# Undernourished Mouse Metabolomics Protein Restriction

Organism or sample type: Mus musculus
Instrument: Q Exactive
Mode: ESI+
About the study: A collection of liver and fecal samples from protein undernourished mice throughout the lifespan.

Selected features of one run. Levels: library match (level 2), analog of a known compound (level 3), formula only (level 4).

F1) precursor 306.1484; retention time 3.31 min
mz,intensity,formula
56.050,8,C3H6N+
70.065,7,C4H8N+
72.081,100,C4H10N+
86.096,11,C5H12N+
104.053,19,C4H10NS+
129.102,68,C6H13N2O+
133.032,11,C5H9O2S+
150.058,47,C5H12NO2S+
157.097,24,C7H13N2O2+
207.080,10,C7H15N2O3S+ (loss of C5H9NO)
Ion C12H24N3O4S+, likely [M+H]+ of C12H23N3O4S; structure open. Class: Carboxylic acids and derivatives. Confidence 1.00.
Chance of each structure for C12H23N3O4S [M+H]+: 0.23 Val-Gly-Met, CSCCC(NC(=O)CNC(=O)C(N)C(C)C)C(=O)O; 0.10 Gly-Val-Met, CSCCC(NC(=O)C(NC(=O)CN)C(C)C)C(=O)O; 0.67 none of these

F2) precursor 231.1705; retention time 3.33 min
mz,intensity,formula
55.054,9,C4H7+
72.081,100,C4H10N+
86.096,56,C5H12N+
132.102,4,C6H14NO2+ (loss of C5H9NO)
185.165,3,C10H21N2O+ (loss of CH2O2)
231.170,10,C11H23N2O3+ (precursor)
[M+H]+, C11H22N2O3, CCC(C)C(NC(=O)C(N)C(C)C)C(=O)O, ValylIsoleucine [level 2] A positional isomer or stereoisomer could give the same spectrum. Belongs to Carboxylic acids and derivatives.

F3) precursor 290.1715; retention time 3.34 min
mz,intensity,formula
56.050,16,C3H6N+
60.045,14,C2H6NO+
74.060,100,C3H8NO+
84.044,15,C4H6NO+
86.096,94,C5H12N+
131.081,36,C5H11N2O2+
132.102,61,C6H14NO2+
143.118,25,C7H15N2O+
159.076,77,C6H11N2O3+
189.123,36,C8H17N2O3+
Ion C12H24N3O5+, likely [M+H]+ of C12H23N3O5; structure open. Class: Carboxylic acids and derivatives. Confidence 0.99.
Chance of each structure for C12H23N3O5 [M+H]+: 0.29 Thr-Gly-Leu, CC(C)CC(NC(=O)CNC(=O)C(N)C(C)O)C(=O)O; 0.13 Thr-Gly-Ile, CCC(C)C(NC(=O)CNC(=O)C(N)C(C)O)C(=O)O; 0.58 none of these

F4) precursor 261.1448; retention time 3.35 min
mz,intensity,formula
69.070,3,
84.044,64,C4H6NO+
86.060,3,C4H8NO+
86.096,100,C5H12N+
130.050,13,C5H8NO3+
132.102,61,C6H14NO2+
142.050,4,C6H8NO3+
198.112,11,C10H16NO3+ (loss of CH5NO2)
244.118,10,C11H18NO5+ (loss of NH3)
261.144,25,C11H21N2O5+ (precursor)
gamma-Glutamylleucine, C11H20N2O5, [M+H]+, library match (level 2). SMILES C(CC(O)=NC(CC(C)C)C(=O)O)C(N)C(=O)O Regioisomers cannot be ruled out by MS2. Class: Organic acids and derivatives / Carboxylic acids and derivatives.

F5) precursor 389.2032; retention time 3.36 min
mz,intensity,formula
72.081,46,C4H10N+
84.044,44,C4H6NO+
84.081,32,C5H10N+
86.096,100,C5H12N+
102.055,41,C4H8NO2+
132.102,44,C6H14NO2+
141.066,31,C6H9N2O2+
187.071,39,C7H11N2O4+
203.139,46,C9H19N2O3+
258.108,34,C10H16N3O5+
Ion C16H29N4O7+, likely [M+H]+ of C16H28N4O7; structure open. Confidence 0.99.

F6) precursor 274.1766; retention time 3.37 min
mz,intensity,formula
72.081,87,C4H10N+
84.080,12,C5H10N+
86.096,99,C5H12N+
115.086,100,C5H11N2O+
129.102,20,C6H13N2O+
132.102,71,C6H14NO2+
143.081,93,C6H11N2O2+
157.097,12,C7H13N2O2+
175.108,15,C7H15N2O3+ (loss of C5H9NO)
203.138,24,C9H19N2O3+ (loss of C3H5NO)
Ion C12H24N3O4+, likely [M+H]+ of C12H23N3O4; structure open. Confidence 0.99.

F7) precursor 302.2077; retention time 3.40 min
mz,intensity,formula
69.070,6,C5H9+
70.065,4,C4H8N+
72.081,14,C4H10N+
84.081,4,C5H10N+
86.096,100,C5H12N+
120.081,5,C8H10N+
185.165,5,C10H21N2O+
189.124,8,C8H17N2O3+
199.180,20,C11H23N2O+
227.175,11,C12H23N2O2+ (loss of C2H5NO2)
Ion C14H28N3O4+, likely [M+H]+ of C14H27N3O4; structure open. Confidence 0.97.

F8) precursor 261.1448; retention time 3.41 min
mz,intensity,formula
56.050,3,C3H6N+
84.044,57,C4H6NO+
86.096,100,C5H12N+
130.050,11,C5H8NO3+
132.102,60,C6H14NO2+
142.050,5,C6H8NO3+
169.086,3,C9H13O3+ (loss of C2H8N2O2)
198.112,12,C10H16NO3+ (loss of CH5NO2)
244.118,12,C11H18NO5+ (loss of NH3)
261.144,27,C11H21N2O5+ (precursor)
Level 2: gamma-Glutamylleucine | C11H20N2O5 | [M+H]+ | CC(C)CC(N=C(O)CCC(N)C(=O)O)C(=O)O Regioisomers cannot be ruled out by MS2. Compound class: Carboxylic acids and derivatives.

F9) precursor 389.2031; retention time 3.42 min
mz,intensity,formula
72.081,31,C4H10N+
84.044,27,C4H6NO+
86.096,100,C5H12N+
102.055,37,C4H8NO2+
132.102,49,C6H14NO2+
141.066,49,C6H9N2O2+
159.076,42,C6H11N2O3+
187.071,64,C7H11N2O4+
203.139,75,C9H19N2O3+
258.108,45,C10H16N3O5+
Ion C16H29N4O7+, likely [M+H]+ of C16H28N4O7; structure open. Confidence 0.99.

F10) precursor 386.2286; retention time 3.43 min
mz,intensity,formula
70.065,4,
83.060,11,C4H7N2+
86.096,3,
93.045,7,C5H5N2+
95.060,13,C5H7N2+
110.071,92,C5H8N3+
112.087,6,C5H10N3+
156.077,15,C6H10N3O2+
340.222,18,C17H30N3O4+ (loss of CH2O2)
386.228,100,C18H32N3O6+ (precursor)
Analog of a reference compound (CCCCCC(C)NC(Cc1cnc[nH]1)C(=O)O); mass difference +132.0423, +C5H8O4. Formula C18H31N3O6, [M+H]+. Treat the relationship as a lead only.

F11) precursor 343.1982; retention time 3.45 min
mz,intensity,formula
70.065,100,C4H8N+
72.081,6,C4H10N+
86.096,34,C5H12N+
116.071,9,C5H10NO2+
155.081,13,C7H11N2O2+
155.118,6,C8H15N2O+
200.139,20,C9H18N3O2+
212.103,6,C9H14N3O3+
228.134,6,C10H18N3O3+
343.197,18,C15H27N4O5+ (precursor)
Ion C15H27N4O5+, likely [M+H]+ of C15H26N4O5; structure open. Class: Carboxylic acids and derivatives. Confidence 1.00.
Chance of each structure for C15H26N4O5 [M+H]+: 0.12 Asn-Ile-Pro, CCC(C)C(NC(=O)C(N)CC(N)=O)C(=O)N1CCCC1C(=O)O; 0.05 Asn-Leu-Pro, CC(C)CC(NC(=O)C(N)CC(N)=O)C(=O)N1CCCC1C(=O)O; 0.83 none of these

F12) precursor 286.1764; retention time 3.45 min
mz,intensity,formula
70.065,100,C4H8N+
72.081,9,C4H10N+
86.096,24,C5H12N+
116.071,43,C5H10NO2+
127.087,26,C6H11N2O+
129.102,4,C6H13N2O+
143.118,13,C7H15N2O+
155.081,20,C7H11N2O2+
229.155,5,C11H21N2O3+ (loss of C2H3NO)
286.176,12,C13H24N3O4+ (precursor)
Ion C13H24N3O4+, likely [M+H]+ of C13H23N3O4; structure open. Confidence 0.98.
Chance of each structure for C13H23N3O4 [M+H]+: 0.16 Gly-Pro-Ile, CCC(C)C(NC(=O)C1CCCN1C(=O)CN)C(=O)O; 0.10 Gly-Pro-Leu, CC(C)CC(NC(=O)C1CCCN1C(=O)CN)C(=O)O; 0.74 none of these

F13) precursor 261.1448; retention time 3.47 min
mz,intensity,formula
84.044,64,C4H6NO+
86.060,3,C4H8NO+
86.096,100,C5H12N+
130.050,10,C5H8NO3+
132.102,57,C6H14NO2+
142.050,6,C6H8NO3+
169.085,3,C9H13O3+ (loss of C2H8N2O2)
198.112,10,C10H16NO3+ (loss of CH5NO2)
244.117,12,C11H18NO5+ (loss of NH3)
261.144,23,C11H21N2O5+ (precursor)
C11H20N2O5, seen as [M+H]+. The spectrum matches gamma-Glutamylleucine, C(O)(CCC(N)C(=O)O)=NC(CC(C)C)C(=O)O (MSI level 2). No standard was run, so an isomer is possible. Compound class: Carboxylic acids and derivatives.

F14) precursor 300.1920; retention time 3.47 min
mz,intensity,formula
70.065,100,C4H8N+
72.081,6,C4H10N+
86.096,56,C5H12N+
116.071,75,C5H10NO2+
141.102,11,C7H13N2O+
157.134,25,C8H17N2O+
169.097,12,C8H13N2O2+
185.128,11,C9H17N2O2+
229.154,25,C11H21N2O3+ (loss of C3H5NO)
300.192,9,C14H26N3O4+ (precursor)
Ion C14H26N3O4+, likely [M+H]+ of C14H25N3O4; structure open. Class: Carboxylic acids and derivatives. Confidence 0.99.
Chance of each structure for C14H25N3O4 [M+H]+: 0.21 Ala-Ile-Pro, CCC(C)C(NC(=O)C(C)N)C(=O)N1CCCC1C(=O)O; 0.07 Ala-Leu-Pro, CC(C)CC(NC(=O)C(C)N)C(=O)N1CCCC1C(=O)O; 0.72 none of these

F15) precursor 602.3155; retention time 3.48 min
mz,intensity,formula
70.065,47,C4H8N+
72.081,100,C4H10N+
84.044,43,C4H6NO+
84.081,39,C5H10N+
86.096,90,C5H12N+
102.055,60,C4H8NO2+
115.050,41,C4H7N2O2+
157.097,32,C7H13N2O2+
201.087,36,C8H13N2O4+
527.283,33,
Ion C25H44N7O10+, likely [M+H]+ of C25H43N7O10; structure open. Class: Polypeptides. Confidence 0.98.

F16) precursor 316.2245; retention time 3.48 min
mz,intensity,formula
60.045,7,C2H6NO+
69.070,6,C5H9+
70.065,35,C4H8N+
86.096,100,C5H12N+
116.071,45,C5H10NO2+
173.128,21,C8H17N2O2+
199.180,22,C11H23N2O+
201.123,6,C9H17N2O3+
227.175,12,C12H23N2O2+ (loss of C3H7NO2)
229.154,4,
Ion C15H30N3O4+, likely [M+H]+ of C15H29N3O4; structure open. Confidence 0.98.

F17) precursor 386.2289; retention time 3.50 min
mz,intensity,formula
70.065,16,C4H8N+
72.081,8,C4H10N+
83.060,10,C4H7N2+
86.096,11,C5H12N+
95.060,14,C5H7N2+
110.071,84,C5H8N3+
112.087,6,C5H10N3+
156.077,13,C6H10N3O2+
340.222,18,C17H30N3O4+ (loss of CH2O2)
386.228,100,C18H32N3O6+ (precursor)
Best ion formula, uncertain: C18H32N3O6+. Class: Carboxylic acids and derivatives. Confidence 0.89.

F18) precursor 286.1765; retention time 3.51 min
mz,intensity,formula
70.065,100,C4H8N+
75.055,6,C2H7N2O+
86.096,31,C5H12N+
116.071,87,C5H10NO2+
127.087,24,C6H11N2O+
143.118,29,C7H15N2O+
155.081,19,C7H11N2O2+
171.113,6,C8H15N2O2+
229.154,5,C11H21N2O3+ (loss of C2H3NO)
286.176,10,C13H24N3O4+ (precursor)
Ion C13H24N3O4+, likely [M+H]+ of C13H23N3O4; structure open. Class: Carboxylic acids and derivatives. Confidence 0.95.
Chance of each structure for C13H23N3O4 [M+H]+: 0.51 Ala-Val-Pro, CC(N)C(=O)NC(C(=O)N1CCCC1C(=O)O)C(C)C; 0.04 Val-Ala-Pro, CC(NC(=O)C(N)C(C)C)C(=O)N1CCCC1C(=O)O; 0.04 CC(C)CC(N)C(=O)NCC(=O)N1CCCC1C(=O)O; 0.41 none of these

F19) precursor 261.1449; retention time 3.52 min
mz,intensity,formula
84.044,47,C4H6NO+
84.081,14,
86.096,100,C5H12N+
120.081,8,
129.102,10,
130.050,9,C5H8NO3+
132.102,49,C6H14NO2+
198.112,9,C10H16NO3+ (loss of CH5NO2)
244.117,9,C11H18NO5+ (loss of NH3)
261.148,18,
Level 3: C11H20N2O5 | [M+H]+ | gamma-Glutamylleucine or isomer | CC(C)CC(N=C(O)CCC(N)C(=O)O)C(=O)O. Class: Organic acids and derivatives > Carboxylic acids and derivatives.

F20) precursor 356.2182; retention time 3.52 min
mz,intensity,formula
70.065,10,C4H8N+
72.081,6,C4H10N+
83.060,9,C4H7N2+
86.096,9,C5H12N+
93.045,7,C5H5N2+
95.060,12,C5H7N2+
110.071,100,C5H8N3+
156.076,17,C6H10N3O2+
310.212,18,C16H28N3O3+ (loss of CH2O2)
356.217,89,C17H30N3O5+ (precursor)
Ion C17H30N3O5+, likely [M+H]+ of C17H29N3O5; structure open. Class: Carboxylic acids and derivatives. Confidence 0.87.

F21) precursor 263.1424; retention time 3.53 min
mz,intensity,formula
56.050,56,C3H6N+
61.011,33,C2H5S+
70.065,32,C4H8N+
74.060,6,C3H8NO+
86.096,100,C5H12N+
104.053,95,C4H10NS+
132.102,4,C6H14NO2+
150.059,10,C5H12NO2S+
215.138,8,C10H19N2O3+ (loss of CH4S)
263.142,24,C11H23N2O3S+ (precursor)
Ion C11H23N2O3S+, likely [M+H]+ of C11H22N2O3S; structure open. Class: Carboxylic acids and derivatives. Confidence 0.97.
Chance of each structure for C11H22N2O3S [M+H]+: 0.30 methionylisoleucine, CCC(C)C(NC(=O)C(N)CCSC)C(=O)O; 0.17 Met-Leu, CSCCC(N)C(=O)NC(CC(C)C)C(=O)O; 0.53 none of these

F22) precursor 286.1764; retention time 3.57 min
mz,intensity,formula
70.065,54,C4H8N+
75.055,4,C2H7N2O+
86.096,42,C5H12N+
116.070,100,C5H10NO2+
127.086,7,C6H11N2O+
143.118,32,C7H15N2O+
155.081,7,C7H11N2O2+
171.113,7,C8H15N2O2+
286.176,4,C13H24N3O4+ (precursor)
Ion C13H24N3O4+, likely [M+H]+ of C13H23N3O4; structure open. Class: Carboxylic acids and derivatives. Confidence 0.96.
Chance of each structure for C13H23N3O4 [M+H]+: 0.51 Ala-Val-Pro, CC(N)C(=O)NC(C(=O)N1CCCC1C(=O)O)C(C)C; 0.04 Val-Ala-Pro, CC(NC(=O)C(N)C(C)C)C(=O)N1CCCC1C(=O)O; 0.04 CC(C)CC(N)C(=O)NCC(=O)N1CCCC1C(=O)O; 0.41 none of these

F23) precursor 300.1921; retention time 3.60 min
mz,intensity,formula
70.065,56,C4H8N+
86.096,63,C5H12N+
116.070,100,C5H10NO2+
141.102,4,
157.133,27,C8H17N2O+
169.097,5,C8H13N2O2+
185.128,12,C9H17N2O2+
300.191,3,C14H26N3O4+ (precursor)
Ion C14H26N3O4+, likely [M+H]+ of C14H25N3O4; structure open. Class: Carboxylic acids and derivatives. Confidence 0.99.
Chance of each structure for C14H25N3O4 [M+H]+: 0.11 Ala-Ile-Pro, CCC(C)C(NC(=O)C(C)N)C(=O)N1CCCC1C(=O)O; 0.09 Ala-Leu-Pro, CC(C)CC(NC(=O)C(C)N)C(=O)N1CCCC1C(=O)O; 0.80 none of these

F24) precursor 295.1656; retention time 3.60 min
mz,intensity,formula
84.044,32,C4H6NO+
86.096,6,C5H12N+
91.054,20,C7H7+
103.054,6,
119.049,14,C8H7O+
120.081,100,C8H10N+
136.076,97,C8H10NO+
166.086,45,C9H12NO2+
186.091,7,
295.165,7,C15H23N2O4+ (precursor)
Tentative: H-Tyr-Leu-OH (C15H22N2O4, [M+H]+), CC(C)CC(NC(=O)C(N)Cc1ccc(O)cc1)C(=O)O, or a close isomer. Compound class: Organic acids and derivatives > Carboxylic acids and derivatives.

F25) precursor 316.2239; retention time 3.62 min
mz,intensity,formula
55.054,6,C4H7+
70.065,14,C4H8N+
72.081,100,C4H10N+
86.096,38,C5H12N+
102.091,7,C5H12NO+
116.071,33,C5H10NO2+
171.149,32,C9H19N2O+
173.128,16,C8H17N2O2+
199.144,24,C10H19N2O2+
199.180,6,C11H23N2O+
Ion C15H30N3O4+, likely [M+H]+ of C15H29N3O4; structure open. Confidence 0.97.

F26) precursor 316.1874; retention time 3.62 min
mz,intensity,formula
55.054,6,C4H7+
70.065,14,C4H8N+
72.081,100,C4H10N+
86.096,35,C5H12N+
102.091,7,C5H12NO+
116.071,38,C5H10NO2+
171.149,37,C9H19N2O+
173.128,15,C8H17N2O2+
199.144,29,C10H19N2O2+
199.180,6,C11H23N2O+
Ion C14H26N3O5+, likely [M+H]+ of C14H25N3O5; structure open. Confidence 1.00.

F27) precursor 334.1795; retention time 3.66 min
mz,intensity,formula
70.065,11,C4H8N+
84.044,7,C4H6NO+
86.096,100,C5H12N+
104.053,6,C4H10NS+
146.060,15,C9H8NO+
150.058,14,C5H12NO2S+
157.133,57,C8H17N2O+
185.128,27,C9H17N2O2+
188.070,27,
205.097,8,C11H13N2O2+
Ion C14H28N3O4S+, likely [M+H]+ of C14H27N3O4S; structure open. Confidence 0.98.
Chance of each structure for C14H27N3O4S [M+H]+: 0.30 Ala-Ile-Met, CCC(C)C(NC(=O)C(C)N)C(=O)NC(CCSC)C(=O)O; 0.08 Ala-Leu-Met, CSCCC(NC(=O)C(CC(C)C)NC(=O)C(C)N)C(=O)O; 0.62 none of these

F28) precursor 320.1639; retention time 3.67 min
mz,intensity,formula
56.050,7,C3H6N+
69.070,9,C5H9+
70.065,19,C4H8N+
75.055,19,C2H7N2O+
86.096,100,C5H12N+
104.053,17,C4H10NS+
133.032,11,C5H9O2S+
143.118,87,C7H15N2O+
150.058,40,C5H12NO2S+
171.113,25,C8H15N2O2+
Ion C13H26N3O4S+, likely [M+H]+ of C13H25N3O4S; structure open. Confidence 1.00.
Chance of each structure for C13H25N3O4S [M+H]+: 0.18 Gly-Ile-Met, CCC(C)C(NC(=O)CN)C(=O)NC(CCSC)C(=O)O; 0.82 none of these

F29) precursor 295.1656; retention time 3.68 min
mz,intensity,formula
84.081,2,C5H10N+
86.096,8,C5H12N+
91.054,19,C7H7+
119.049,15,C8H7O+
120.081,5,C8H10N+
121.065,3,C8H9O+
129.102,2,C6H13N2O+
132.102,2,C6H14NO2+
136.076,100,C8H10NO+
295.164,9,C15H23N2O4+ (precursor)
Putatively H-Tyr-Leu-OH (C15H22N2O4, [M+H]+): CC(C)CC(NC(=O)C(N)Cc1ccc(O)cc1)C(=O)O Could also be H-Tyr-Ile-OH (CCC(C)C(NC(=O)C(N)Cc1ccc(O)cc1)C(=O)O). Class: Organic acids and derivatives / Carboxylic acids and derivatives.

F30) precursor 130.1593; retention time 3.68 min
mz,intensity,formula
57.070,10,C4H9+ (loss of C4H11N)
74.024,11,
74.096,10,C4H12N+ (loss of C4H8)
77.999,2,
84.044,4,
84.081,7,
86.096,2,C5H12N+ (loss of C3H8)
87.004,6,
88.112,46,C5H14N+ (loss of C3H6)
130.159,100,C8H20N+ (precursor)
Ion formula C8H20N+; adduct and structure open. Class: Organonitrogen compounds. Confidence 1.00.

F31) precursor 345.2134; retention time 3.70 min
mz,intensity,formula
70.065,16,C4H8N+
72.081,100,C4H10N+
86.096,50,C5H12N+
116.070,13,C5H10NO2+
127.086,16,C6H11N2O+
141.102,23,C7H13N2O+
169.097,13,C8H13N2O2+
186.123,60,C8H16N3O2+
200.139,14,C9H18N3O2+
214.118,29,C9H16N3O3+
Ion C15H29N4O5+, likely [M+H]+ of C15H28N4O5; structure open. Confidence 0.99.
Chance of each structure for C15H28N4O5 [M+H]+: 0.11 Asn-Val-Ile, CCC(C)C(NC(=O)C(NC(=O)C(N)CC(N)=O)C(C)C)C(=O)O; 0.05 Asn-Val-Leu, CC(C)CC(NC(=O)C(NC(=O)C(N)CC(N)=O)C(C)C)C(=O)O; 0.84 none of these

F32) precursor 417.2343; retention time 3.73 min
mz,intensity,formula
70.065,22,C4H8N+
72.081,100,C4H10N+
84.044,15,C4H6NO+
86.096,65,C5H12N+
102.055,14,C4H8NO2+
132.102,15,C6H14NO2+
201.123,16,C9H17N2O3+
203.139,10,C9H19N2O3+
229.118,22,C10H17N2O4+
286.138,10,C12H20N3O5+
Ion C18H33N4O7+, likely [M+H]+ of C18H32N4O7; structure open. Confidence 0.99.

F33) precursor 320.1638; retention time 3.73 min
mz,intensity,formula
70.065,47,C4H8N+
72.081,17,C4H10N+
75.055,15,C2H7N2O+
86.096,100,C5H12N+
104.053,17,C4H10NS+
116.071,12,C5H10NO2+
143.118,76,C7H15N2O+
150.058,35,C5H12NO2S+
159.113,13,C7H15N2O2+
171.112,20,C8H15N2O2+
Ion C13H26N3O4S+, likely [M+H]+ of C13H25N3O4S; structure open. Confidence 0.98.
Chance of each structure for C13H25N3O4S [M+H]+: 0.18 Gly-Ile-Met, CCC(C)C(NC(=O)CN)C(=O)NC(CCSC)C(=O)O; 0.82 none of these

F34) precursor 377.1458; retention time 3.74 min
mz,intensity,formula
57.034,9,C3H5O+
69.033,15,C4H5O+
70.065,7,
86.096,16,
172.087,29,C10H10N3+
173.128,7,
200.139,9,
216.076,14,C11H10N3O2+
243.087,67,C12H11N4O2+
377.145,100,C17H21N4O6+ (precursor)
Level 3: C17H20N4O6 | [M+H]+ | Riboflavin or isomer | Cc1cc2nc3c(=O)[nH]c(=O)nc-3n(CC(O)C(O)C(O)CO)c2cc1C. (Organoheterocyclic compounds / Pteridines and derivatives)

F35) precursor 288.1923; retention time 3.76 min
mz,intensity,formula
55.054,5,C4H7+
72.081,94,C4H10N+
86.096,34,C5H12N+
129.102,100,C6H13N2O+
132.102,18,C6H14NO2+
143.118,8,C7H15N2O+
157.097,38,C7H13N2O2+
171.112,3,
189.123,2,
Ion C13H26N3O4+, likely [M+H]+ of C13H25N3O4; structure open. Class: Carboxylic acids and derivatives. Confidence 0.99.
Chance of each structure for C13H25N3O4 [M+H]+: 0.32 Gly-Val-Leu, CC(C)CC(NC(=O)C(NC(=O)CN)C(C)C)C(=O)O; 0.07 Gly-Val-Ile, CCC(C)C(NC(=O)C(NC(=O)CN)C(C)C)C(=O)O; 0.61 none of these

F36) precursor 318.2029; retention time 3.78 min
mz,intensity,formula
55.054,4,C4H7+
60.045,23,C2H6NO+
72.081,67,C4H10N+
86.096,26,C5H12N+
87.055,17,C3H7N2O+
114.091,20,C6H12NO+
132.102,7,C6H14NO2+
159.113,100,C7H15N2O2+
173.128,9,C8H17N2O2+
187.108,43,C8H15N2O3+
Ion C14H28N3O5+, likely [M+H]+ of C14H27N3O5; structure open. Class: Carboxylic acids and derivatives. Confidence 0.99.
Chance of each structure for C14H27N3O5 [M+H]+: 0.15 Ser-Val-Leu, CC(C)CC(NC(=O)C(NC(=O)C(N)CO)C(C)C)C(=O)O; 0.12 Ser-Val-Ile, CCC(C)C(NC(=O)C(NC(=O)C(N)CO)C(C)C)C(=O)O; 0.73 none of these

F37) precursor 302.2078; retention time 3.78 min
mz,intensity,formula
55.054,4,C4H7+
72.081,100,C4H10N+
86.096,45,C5H12N+
132.102,8,C6H14NO2+
143.118,68,C7H15N2O+
157.133,20,C8H17N2O+
171.113,41,C8H15N2O2+
185.128,12,C9H17N2O2+
231.170,3,
Ion C14H28N3O4+, likely [M+H]+ of C14H27N3O4; structure open. Confidence 0.99.
Chance of each structure for C14H27N3O4 [M+H]+: 0.18 Ala-Val-Ile, CCC(C)C(NC(=O)C(NC(=O)C(C)N)C(C)C)C(=O)O; 0.12 Ala-Val-Leu, CC(C)CC(NC(=O)C(NC(=O)C(C)N)C(C)C)C(=O)O; 0.70 none of these

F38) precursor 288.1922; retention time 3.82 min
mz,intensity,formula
55.054,5,C4H7+
72.081,100,C4H10N+
86.096,28,C5H12N+
129.102,81,C6H13N2O+
132.102,19,C6H14NO2+
143.118,7,C7H15N2O+
157.097,38,C7H13N2O2+
189.123,7,C8H17N2O3+ (loss of C5H9NO)
288.191,2,C13H26N3O4+ (precursor)
Ion C13H26N3O4+, likely [M+H]+ of C13H25N3O4; structure open. Class: Carboxylic acids and derivatives. Confidence 0.98.
Chance of each structure for C13H25N3O4 [M+H]+: 0.32 Gly-Val-Leu, CC(C)CC(NC(=O)C(NC(=O)CN)C(C)C)C(=O)O; 0.07 Gly-Val-Ile, CCC(C)C(NC(=O)C(NC(=O)CN)C(C)C)C(=O)O; 0.61 none of these
